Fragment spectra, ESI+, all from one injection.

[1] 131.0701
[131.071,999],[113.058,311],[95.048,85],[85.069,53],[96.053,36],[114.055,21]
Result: The ion is C6H11O3+. Elutes at 0.9 min.
Ranked candidates: Mevalonate, CC(O)(CCO)CC(=O)O as [M+H-H2O]+ (0.30); 2-hydroxy-2,4-dimethyloxolan-3-one, CC1COC(C)(O)C1=O as [M+H]+ (0.08); 3-ethyl-4-hydroxyoxolan-2-one, CCC1C(=O)OCC1O as [M+H]+ (0.07); Mevalolactone, CC1(O)CCOC(=O)C1 as [M+H]+ (0.06); none of these (0.49)
Peak formulas, by exact mass: m/z 95.048 C6H7O+ (2 H2O lost); m/z 113.058 C6H9O2+ (H2O lost); m/z 131.071 C6H11O3+ precursor

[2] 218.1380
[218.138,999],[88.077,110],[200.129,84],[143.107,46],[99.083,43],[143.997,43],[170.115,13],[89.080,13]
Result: The ion is C10H20NO4+. Elutes at 2.0 min.
Peak formulas, by exact mass: m/z 88.077 C4H10NO+ (C6H10O3 lost); m/z 143.107 C8H15O2+ (C2H5NO2 lost); m/z 200.129 C10H18NO3+ (H2O lost); m/z 218.138 C10H20NO4+ precursor

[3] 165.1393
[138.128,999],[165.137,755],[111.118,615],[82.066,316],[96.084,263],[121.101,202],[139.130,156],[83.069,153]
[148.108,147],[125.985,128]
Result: Likely formula C10H16N2 ([M+H]+, ion C10H17N2+). Elutes at 4.3 min.
Ranked candidates for C10H16N2 [M+H]+: 2,5-diisocyano-2,5-dimethylhexane, [C-]#[N+]C(C)(C)CCC(C)(C)[N+]#[C-] (0.30); 1,8-diisocyanooctane, [C-]#[N+]CCCCCCCC[N+]#[C-] (0.15); 2,2,5,5-tetramethylhexanedinitrile, CC(C)(C#N)CCC(C)(C)C#N (0.11); 2,5-diisocyano-2,4-dimethylhexane, [C-]#[N+]C(C)C(C)CC(C)(C)[N+]#[C-] (0.05); none of these (0.39)
Peak formulas, by exact mass: m/z 82.066 C5H8N+ (C5H9N lost); m/z 111.118 C8H15+ (C2H2N2 lost); m/z 121.101 C9H13+ (CH4N2 lost); m/z 138.128 C9H16N+ (HCN lost); m/z 165.137 C10H17N2+ precursor

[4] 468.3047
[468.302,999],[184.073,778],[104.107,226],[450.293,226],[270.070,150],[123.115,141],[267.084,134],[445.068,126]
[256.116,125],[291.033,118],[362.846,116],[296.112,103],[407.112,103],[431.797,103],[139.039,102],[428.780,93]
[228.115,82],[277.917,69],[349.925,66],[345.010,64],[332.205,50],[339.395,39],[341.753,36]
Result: The ion is C22H47NO7P+. Class: Glycerophospholipids. Elutes at 5.3 min.
Peak formulas, by exact mass: m/z 104.107 C5H14NO+; m/z 139.039 C7H7O3+; m/z 184.073 C5H15NO4P+; m/z 270.070 C8H17NO7P+ (C14H30 lost); m/z 450.293 C22H45NO6P+ (H2O lost)

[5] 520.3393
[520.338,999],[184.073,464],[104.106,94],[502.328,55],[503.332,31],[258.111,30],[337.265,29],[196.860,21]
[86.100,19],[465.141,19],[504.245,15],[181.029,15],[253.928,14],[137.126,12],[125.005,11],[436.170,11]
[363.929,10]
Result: Lipid: LPC 18:2 (C26H50NO7P, [M+H]+). Elutes at 5.7 min.
Peak formulas, by exact mass: m/z 104.106 C5H14NO+; m/z 184.073 C5H15NO4P+; m/z 502.328 C26H49NO6P+ (H2O lost); m/z 520.338 C26H51NO7P+ precursor

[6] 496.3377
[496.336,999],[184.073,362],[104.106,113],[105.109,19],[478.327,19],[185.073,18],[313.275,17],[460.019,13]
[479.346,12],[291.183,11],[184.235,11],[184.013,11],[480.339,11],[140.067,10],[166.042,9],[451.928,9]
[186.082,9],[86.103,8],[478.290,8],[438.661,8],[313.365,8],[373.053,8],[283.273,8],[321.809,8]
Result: lysophosphatidylcholine; LPC 16:0; C24H50NO7P; [M+H]+. Elutes at 5.9 min.
Peak formulas, by exact mass: m/z 104.106 C5H14NO+; m/z 184.073 C5H15NO4P+; m/z 313.275 C19H37O3+ (C5H14NO4P lost); m/z 478.327 C24H49NO6P+ (H2O lost); m/z 496.336 C24H51NO7P+ precursor

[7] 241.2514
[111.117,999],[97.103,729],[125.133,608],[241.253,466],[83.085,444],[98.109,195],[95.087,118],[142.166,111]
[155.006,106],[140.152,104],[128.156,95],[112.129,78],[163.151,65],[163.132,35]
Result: Likely formula C16H32O ([M+H]+, ion C16H33O+). Elutes at 6.0 min.
Peak formulas, by exact mass: m/z 83.085 C6H11+ (C10H22O lost); m/z 95.087 C7H11+ (C9H22O lost); m/z 111.117 C8H15+ (C8H18O lost); m/z 125.133 C9H17+ (C7H16O lost); m/z 241.253 C16H33O+ precursor

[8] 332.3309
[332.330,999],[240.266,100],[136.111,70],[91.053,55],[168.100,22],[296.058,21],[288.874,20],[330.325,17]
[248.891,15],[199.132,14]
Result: [M]+ of C23H42N: Benzyl-dimethyl-tetradecylammonium, CCCCCCCCCCCCCC[N+](C)(C)Cc1ccccc1, or an isomer much like it. Class: Benzene and substituted derivatives. Elutes at 6.0 min.
Ranked candidates for C23H42N [M]+: Benzyl-dimethyl-tetradecylammonium, CCCCCCCCCCCCCC[N+](C)(C)Cc1ccccc1 (0.90); none of these (0.10)
Peak formulas, by exact mass: m/z 91.053 C7H7+; m/z 136.111 C9H14N+ (C14H28 lost); m/z 240.266 C16H34N+ (C7H8 lost); m/z 332.330 C23H42N+ precursor

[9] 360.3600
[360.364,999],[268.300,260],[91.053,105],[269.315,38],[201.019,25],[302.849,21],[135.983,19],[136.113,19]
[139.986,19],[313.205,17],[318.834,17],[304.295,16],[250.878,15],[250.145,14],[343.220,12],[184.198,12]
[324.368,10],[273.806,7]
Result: [M]+ of C25H46N: Cetalkonium, CCCCCCCCCCCCCCCC[N+](C)(C)Cc1ccccc1, or an isomer much like it. Class: Benzene and substituted derivatives. Elutes at 6.5 min.
Ranked candidates for C25H46N [M]+: Cetalkonium, CCCCCCCCCCCCCCCC[N+](C)(C)Cc1ccccc1 (0.43); benzyl-decyl-heptyl-methylazanium, CCCCCCCCCC[N+](C)(CCCCCCC)Cc1ccccc1 (0.08); none of these (0.49)
Peak formulas, by exact mass: m/z 91.053 C7H7+; m/z 136.113 C9H14N+; m/z 268.300 C18H38N+ (C7H8 lost); m/z 360.364 C25H46N+ precursor

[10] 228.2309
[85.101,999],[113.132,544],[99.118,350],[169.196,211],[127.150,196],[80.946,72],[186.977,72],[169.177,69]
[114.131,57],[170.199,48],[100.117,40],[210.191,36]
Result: The ion is C14H30NO+. Elutes at 6.6 min.
Peak formulas, by exact mass: m/z 85.101 C6H13+ (C8H17NO lost); m/z 99.118 C7H15+ (C7H15NO lost); m/z 113.132 C8H17+ (C6H13NO lost); m/z 127.150 C9H19+ (C5H11NO lost); m/z 169.196 C12H25+ (C2H5NO lost)

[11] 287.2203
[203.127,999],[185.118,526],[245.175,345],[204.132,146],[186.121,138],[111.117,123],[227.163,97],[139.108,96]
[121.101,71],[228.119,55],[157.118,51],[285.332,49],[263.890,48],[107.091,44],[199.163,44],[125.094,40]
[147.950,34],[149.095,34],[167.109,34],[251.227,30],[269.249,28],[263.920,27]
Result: Likely formula C16H30O4 ([M+H]+, ion C16H31O4+). Class: Fatty Acyls. Elutes at 6.7 min.
Ranked candidates for C16H30O4 [M+H]+: Diisopropyl sebacate, CC(C)OC(=O)CCCCCCCCC(=O)OC(C)C (0.23); dipropan-2-yl 2-(4,4-dimethylpentyl)propanedioate, CC(C)OC(=O)C(CCCC(C)(C)C)C(=O)OC(C)C (0.03); none of these (0.74)
Peak formulas, by exact mass: m/z 111.117 C8H15+ (C8H16O4 lost); m/z 121.101 C9H13+ (C7H18O4 lost); m/z 125.094 C8H13O+ (C8H18O3 lost); m/z 185.118 C10H17O3+ (C6H14O lost); m/z 203.127 C10H19O4+ (C6H12 lost); m/z 227.163 C13H23O3+ (C3H8O lost); m/z 245.175 C13H25O4+ (C3H6 lost)

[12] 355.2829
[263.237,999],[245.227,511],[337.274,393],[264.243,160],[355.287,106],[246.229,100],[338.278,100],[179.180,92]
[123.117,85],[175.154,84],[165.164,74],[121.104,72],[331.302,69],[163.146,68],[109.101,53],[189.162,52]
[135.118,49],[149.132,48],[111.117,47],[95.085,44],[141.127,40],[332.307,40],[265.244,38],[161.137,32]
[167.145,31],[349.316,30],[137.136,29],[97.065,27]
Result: Likely formula C21H38O4 ([M+H]+, ion C21H39O4+). Class: Fatty Acyls. Elutes at 6.9 min.
Peak formulas, by exact mass: m/z 95.085 C7H11+; m/z 109.101 C8H13+; m/z 111.117 C8H15+; m/z 123.117 C9H15+; m/z 135.118 C10H15+; m/z 149.132 C11H17+; m/z 163.146 C12H19+ (C9H20O4 lost); m/z 165.164 C12H21+ (C9H18O4 lost); m/z 179.180 C13H23+ (C8H16O4 lost); m/z 189.162 C14H21+ (C7H18O4 lost); m/z 245.227 C18H29+ (C3H10O4 lost); m/z 263.237 C18H31O+ (C3H8O3 lost); m/z 337.274 C21H37O3+ (H2O lost); m/z 355.287 C21H39O4+ precursor

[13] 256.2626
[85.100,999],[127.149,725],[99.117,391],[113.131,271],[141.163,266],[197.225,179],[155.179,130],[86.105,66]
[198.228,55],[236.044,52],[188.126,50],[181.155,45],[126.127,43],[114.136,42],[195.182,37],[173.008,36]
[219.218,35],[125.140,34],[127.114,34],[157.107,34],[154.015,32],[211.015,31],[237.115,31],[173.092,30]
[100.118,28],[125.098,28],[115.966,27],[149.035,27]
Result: The ion is C16H34NO+. Elutes at 7.4 min.
Peak formulas, by exact mass: m/z 85.100 C6H13+ (C10H21NO lost); m/z 99.117 C7H15+ (C9H19NO lost); m/z 113.131 C8H17+ (C8H17NO lost); m/z 126.127 C8H16N+ (C8H18O lost); m/z 127.149 C9H19+ (C7H15NO lost); m/z 141.163 C10H21+ (C6H13NO lost); m/z 155.179 C11H23+ (C5H11NO lost); m/z 197.225 C14H29+ (C2H5NO lost)

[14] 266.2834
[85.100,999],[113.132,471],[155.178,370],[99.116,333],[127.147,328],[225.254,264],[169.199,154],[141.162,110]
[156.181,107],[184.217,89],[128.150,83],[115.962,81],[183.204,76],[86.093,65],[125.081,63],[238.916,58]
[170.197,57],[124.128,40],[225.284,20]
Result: The ion is C18H36N+. Another ion of the same compound would help confirm this. Elutes at 8.0 min.
Peak formulas, by exact mass: m/z 85.100 C6H13+ (C12H23N lost); m/z 99.116 C7H15+ (C11H21N lost); m/z 113.132 C8H17+ (C10H19N lost); m/z 127.147 C9H19+ (C9H17N lost); m/z 141.162 C10H21+ (C8H15N lost); m/z 155.178 C11H23+ (C7H13N lost)

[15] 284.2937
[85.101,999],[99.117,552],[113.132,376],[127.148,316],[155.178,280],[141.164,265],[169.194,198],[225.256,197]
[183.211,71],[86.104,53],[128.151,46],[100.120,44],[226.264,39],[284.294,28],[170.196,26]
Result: The ion is C18H38NO+. Elutes at 8.0 min.
Peak formulas, by exact mass: m/z 85.101 C6H13+ (C12H25NO lost); m/z 99.117 C7H15+ (C11H23NO lost); m/z 113.132 C8H17+ (C10H21NO lost); m/z 127.148 C9H19+ (C9H19NO lost); m/z 141.164 C10H21+ (C8H17NO lost); m/z 155.178 C11H23+ (C7H15NO lost); m/z 169.194 C12H25+ (C6H13NO lost); m/z 183.211 C13H27+ (C5H11NO lost); m/z 225.256 C16H33+ (C2H5NO lost); m/z 284.294 C18H38NO+ precursor

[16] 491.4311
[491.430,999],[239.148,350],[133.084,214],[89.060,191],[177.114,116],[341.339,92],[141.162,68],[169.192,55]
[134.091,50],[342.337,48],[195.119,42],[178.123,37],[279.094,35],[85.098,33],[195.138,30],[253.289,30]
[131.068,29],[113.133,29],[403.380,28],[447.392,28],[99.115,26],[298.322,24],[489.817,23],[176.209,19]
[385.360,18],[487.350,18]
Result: Likely formula C28H58O6 ([M+H]+, ion C28H59O6+). Class: Organooxygen compounds. Elutes at 8.6 min.
Ranked candidates for C28H58O6 [M+H]+: 2-[2-[2-[2-(2-octadecoxyethoxy)ethoxy]ethoxy]ethoxy]ethanol, CCCCCCCCCCCCCCCCCCOCCOCCOCCOCCOCCO (0.46); none of these (0.54)
Peak formulas, by exact mass: m/z 113.133 C8H17+; m/z 141.162 C10H21+; m/z 195.138 C12H19O2+; m/z 239.148 C10H23O6+; m/z 253.289 C18H37+; m/z 341.339 C22H45O2+ (C6H14O4 lost); m/z 403.380 C24H51O4+ (C4H8O2 lost); m/z 491.430 C28H59O6+ precursor

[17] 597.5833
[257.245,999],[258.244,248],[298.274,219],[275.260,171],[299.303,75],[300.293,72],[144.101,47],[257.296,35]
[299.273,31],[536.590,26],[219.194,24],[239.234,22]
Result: The ion is C38H77O4+. Class: Fatty Acyls. Elutes at 9.0 min.
Ranked candidates for C19H38O2 [2M+H]+: Isopropyl palmitate, CCCCCCCCCCCCCCCC(=O)OC(C)C (0.22); none of these (0.78)
Peak formulas, by exact mass: m/z 257.245 C16H33O2+; m/z 275.260 C16H35O3+

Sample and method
Instrument: maXis
Preparation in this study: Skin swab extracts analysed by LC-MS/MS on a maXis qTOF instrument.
Run type: standard
Material: Aveeno body product (lotion)
Study: skin swabs
